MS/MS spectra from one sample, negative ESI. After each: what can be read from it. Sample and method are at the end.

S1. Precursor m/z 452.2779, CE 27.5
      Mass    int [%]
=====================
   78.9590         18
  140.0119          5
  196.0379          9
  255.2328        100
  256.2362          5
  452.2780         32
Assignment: Fragments are those of a lysophosphatidylethanolamine. Mass fits LPE 16:0, C21H44NO7P, as [M-H]-. The spectrum gives chain length, not branching or attachment site.

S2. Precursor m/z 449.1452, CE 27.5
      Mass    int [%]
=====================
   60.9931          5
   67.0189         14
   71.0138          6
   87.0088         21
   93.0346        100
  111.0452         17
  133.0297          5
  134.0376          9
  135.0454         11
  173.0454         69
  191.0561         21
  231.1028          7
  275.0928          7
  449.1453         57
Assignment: Ion C22H25O10-, likely [M-H]- of C22H26O10; structure open. Likely class: Organooxygen compounds.

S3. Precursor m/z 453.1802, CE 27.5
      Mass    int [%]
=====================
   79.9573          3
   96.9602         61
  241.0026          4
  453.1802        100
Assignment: Assigned ions: 241.0026 C6H9O8S-, 96.9602 HO4S-. Ion C19H33O10S-, likely [M-H]- of C19H34O10S; structure open.

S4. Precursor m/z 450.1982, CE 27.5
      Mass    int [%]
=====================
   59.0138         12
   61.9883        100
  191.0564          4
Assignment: Level 4: C19H32NO11-.

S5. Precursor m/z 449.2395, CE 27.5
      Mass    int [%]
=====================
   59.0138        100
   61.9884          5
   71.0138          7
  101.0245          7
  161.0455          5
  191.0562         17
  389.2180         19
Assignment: Fragments: 389.2180 C19H33O8-, 191.0562 C7H11O6-, 71.0138 C3H3O2-, 59.0138 C2H3O2-. Composition C21H37O10-; not identified further.
Possible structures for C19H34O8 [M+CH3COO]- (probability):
7-Megastigmene-3,6,9-triol 9-glucoside, CC(C=CC1(O)C(C)CC(O)CC1(C)C)OC1OC(CO)C(O)C(O)C1O 0.09
Rehmaionoside B, CC(O)C=CC1(O)C(C)(C)CCCC1(C)OC1OC(CO)C(O)C(O)C1O 0.04
something else 0.87

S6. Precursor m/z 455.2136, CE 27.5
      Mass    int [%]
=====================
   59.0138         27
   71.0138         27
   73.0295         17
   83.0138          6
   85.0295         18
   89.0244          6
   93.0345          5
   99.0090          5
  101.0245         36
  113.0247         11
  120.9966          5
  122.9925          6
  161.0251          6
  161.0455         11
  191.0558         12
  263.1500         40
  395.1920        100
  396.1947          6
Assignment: Fragment formulas: 395.1920 C17H31O10-, 263.1500 C12H23O6-, 101.0245 C4H5O3-, 59.0138 C2H3O2-. Ion C19H35O12-, likely [M+CH3COO]- of C17H32O10; structure open.

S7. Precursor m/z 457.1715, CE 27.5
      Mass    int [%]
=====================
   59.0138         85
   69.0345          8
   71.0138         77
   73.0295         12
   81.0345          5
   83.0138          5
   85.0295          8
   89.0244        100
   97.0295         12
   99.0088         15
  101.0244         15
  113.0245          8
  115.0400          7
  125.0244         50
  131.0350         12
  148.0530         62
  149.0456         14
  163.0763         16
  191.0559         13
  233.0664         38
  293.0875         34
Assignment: Ion C21H29O11-, likely [M-H]- of C21H30O11; structure open. Likely class: Organooxygen compounds.
Possible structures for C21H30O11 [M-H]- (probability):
2-Methoxy-4-allylphenyl 6-O-apio-furanosyl-glucopyranoside, C=CCc1ccc(OC2OC(COC3OCC(O)(CO)C3O)C(O)C(O)C2O)c(OC)c1 0.46
Gein, C=CCc1ccc(OC2OC(COC3OCC(O)C(O)C3O)C(O)C(O)C2O)c(OC)c1 0.05
something else 0.49

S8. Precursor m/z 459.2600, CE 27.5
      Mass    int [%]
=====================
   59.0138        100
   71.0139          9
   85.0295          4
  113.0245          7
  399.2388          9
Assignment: Ion C23H39O9-, likely [M-H]- of C23H40O9; structure open.

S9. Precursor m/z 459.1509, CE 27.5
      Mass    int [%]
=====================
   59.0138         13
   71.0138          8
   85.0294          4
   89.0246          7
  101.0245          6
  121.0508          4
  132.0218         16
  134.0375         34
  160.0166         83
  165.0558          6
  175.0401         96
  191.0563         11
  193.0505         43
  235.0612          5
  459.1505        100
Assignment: Peaks explained: 193.0505 C10H9O4-, 191.0563 C7H11O6-, 175.0401 C10H7O3-, 89.0246 C3H5O3-, 71.0138 C3H3O2-, 59.0138 C2H3O2-. Ion C20H27O12-, likely [M-H]- of C20H28O12; structure open. Likely class: Fatty Acyls.
Possible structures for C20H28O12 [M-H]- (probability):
COc1cc(C=CC(=O)OCC2OC(OCC(O)C(O)CO)C(O)C(O)C2O)ccc1O (in silico) 0.19
something else 0.81

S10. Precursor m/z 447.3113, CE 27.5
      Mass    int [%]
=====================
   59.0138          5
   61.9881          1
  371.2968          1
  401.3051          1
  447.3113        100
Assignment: Assigned ions: 371.2968 C25H39O2-, 59.0138 C2H3O2-. Composition C27H43O5-; not identified further.

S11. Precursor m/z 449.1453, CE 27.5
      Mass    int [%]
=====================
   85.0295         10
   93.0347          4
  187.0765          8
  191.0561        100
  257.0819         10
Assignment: Ion C22H25O10-, likely [M-H]- of C22H26O10; structure open.

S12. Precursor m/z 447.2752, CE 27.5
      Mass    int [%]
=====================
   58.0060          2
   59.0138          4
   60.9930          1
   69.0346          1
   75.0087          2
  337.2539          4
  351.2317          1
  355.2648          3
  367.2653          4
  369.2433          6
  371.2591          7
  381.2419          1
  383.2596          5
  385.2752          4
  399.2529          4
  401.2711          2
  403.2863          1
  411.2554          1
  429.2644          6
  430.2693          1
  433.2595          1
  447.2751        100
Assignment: Composition C26H39O6-; not identified further.

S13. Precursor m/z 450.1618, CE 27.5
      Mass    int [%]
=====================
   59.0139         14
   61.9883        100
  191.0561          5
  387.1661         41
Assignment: Precursor ion composition C18H28NO12-; no structure assigned.

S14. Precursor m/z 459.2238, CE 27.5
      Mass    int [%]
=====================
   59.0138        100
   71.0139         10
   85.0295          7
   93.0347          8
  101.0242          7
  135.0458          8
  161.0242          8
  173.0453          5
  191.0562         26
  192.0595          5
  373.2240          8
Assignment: Main product ions: 191.0562 C7H11O6-, 59.0138 C2H3O2-. Ion C22H35O10-, likely [M-H]- of C22H36O10; structure open.

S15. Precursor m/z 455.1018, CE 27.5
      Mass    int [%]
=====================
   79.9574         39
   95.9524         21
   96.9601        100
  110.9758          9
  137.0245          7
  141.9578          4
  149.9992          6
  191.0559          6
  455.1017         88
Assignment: Ion C20H23O10S-, likely [M-H]- of C20H24O10S; structure open.

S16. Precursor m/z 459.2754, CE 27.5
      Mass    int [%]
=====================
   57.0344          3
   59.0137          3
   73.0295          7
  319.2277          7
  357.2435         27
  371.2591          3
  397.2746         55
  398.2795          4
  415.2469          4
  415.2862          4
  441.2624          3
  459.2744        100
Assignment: Ion C27H39O6-, likely [M-H]- of C27H40O6; structure open.

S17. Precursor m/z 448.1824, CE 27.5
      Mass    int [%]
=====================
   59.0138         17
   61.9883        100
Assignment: Level 4: C19H30NO11-.

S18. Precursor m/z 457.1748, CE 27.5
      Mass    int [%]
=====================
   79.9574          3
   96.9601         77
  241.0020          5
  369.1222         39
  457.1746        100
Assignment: Ion C18H33O11S-, likely [M-H]- of C18H34O11S; structure open.

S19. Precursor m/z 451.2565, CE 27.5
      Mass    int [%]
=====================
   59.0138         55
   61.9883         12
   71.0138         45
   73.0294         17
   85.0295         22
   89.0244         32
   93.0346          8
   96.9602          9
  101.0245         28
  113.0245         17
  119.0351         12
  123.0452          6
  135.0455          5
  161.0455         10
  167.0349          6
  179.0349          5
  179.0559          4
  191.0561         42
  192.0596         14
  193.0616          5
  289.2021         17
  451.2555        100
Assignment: Composition C21H39O10-; not identified further.

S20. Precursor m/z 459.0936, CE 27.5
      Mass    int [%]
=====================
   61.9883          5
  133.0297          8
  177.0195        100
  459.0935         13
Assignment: Ion C22H19O11-, likely [M-H]- of C22H20O11; structure open. Likely class: Coumarins and derivatives.

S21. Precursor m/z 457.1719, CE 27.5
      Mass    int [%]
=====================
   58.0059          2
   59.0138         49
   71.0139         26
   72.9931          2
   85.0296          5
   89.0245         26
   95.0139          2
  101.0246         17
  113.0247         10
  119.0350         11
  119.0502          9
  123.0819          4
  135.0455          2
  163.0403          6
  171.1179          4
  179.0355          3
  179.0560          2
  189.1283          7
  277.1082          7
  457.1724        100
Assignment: Ion C21H29O11-, likely [M-H]- of C21H30O11; structure open.

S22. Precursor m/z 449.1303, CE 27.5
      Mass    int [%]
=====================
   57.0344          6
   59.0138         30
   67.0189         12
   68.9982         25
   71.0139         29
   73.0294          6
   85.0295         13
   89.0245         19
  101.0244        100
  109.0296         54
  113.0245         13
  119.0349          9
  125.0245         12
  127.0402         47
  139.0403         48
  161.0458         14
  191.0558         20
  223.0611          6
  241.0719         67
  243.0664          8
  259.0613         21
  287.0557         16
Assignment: Ion C18H25O13-, likely [M+HCOO]- of C17H24O11; structure open.
Possible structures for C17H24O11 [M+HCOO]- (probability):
COC(=O)C1=COC(OC2OC(CO)C(O)C(O)C2O)C(C2CO2)C1CC=O 0.04
COC(=O)C1=COC(OC2OC(CO)C(O)C(O)C2O)C2C3COC(CC12)O3 0.04
gardenoside, COC(=O)C1=COC(OC2OC(CO)C(O)C(O)C2O)C2C1C=CC2(O)CO 0.03
Kingiside, COC(=O)C1=COC(OC2OC(CO)C(O)C(O)C2O)C2C(C)OC(=O)CC12 0.03
something else 0.86

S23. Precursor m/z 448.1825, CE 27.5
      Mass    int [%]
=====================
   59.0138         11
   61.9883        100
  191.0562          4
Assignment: Assigned ions: 191.0562 C7H11O6-, 59.0138 C2H3O2-. Precursor ion composition C19H30NO11-; no structure assigned.

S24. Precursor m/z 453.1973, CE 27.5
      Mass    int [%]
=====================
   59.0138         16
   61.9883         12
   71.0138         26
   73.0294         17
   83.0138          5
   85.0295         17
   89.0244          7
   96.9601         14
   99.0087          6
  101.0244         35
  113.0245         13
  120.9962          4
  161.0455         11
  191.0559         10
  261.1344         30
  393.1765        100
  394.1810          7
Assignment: Composition C19H33O12-; not identified further.

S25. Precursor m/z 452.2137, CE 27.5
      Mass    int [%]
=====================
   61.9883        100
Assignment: Level 4: C19H34NO11-.

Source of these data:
Study organism: Gardenia jasminoides
MS platform: Q Exactive
Title: Reference metabolome of Gardenia jasminoides, several tissues, redundant spectra removed
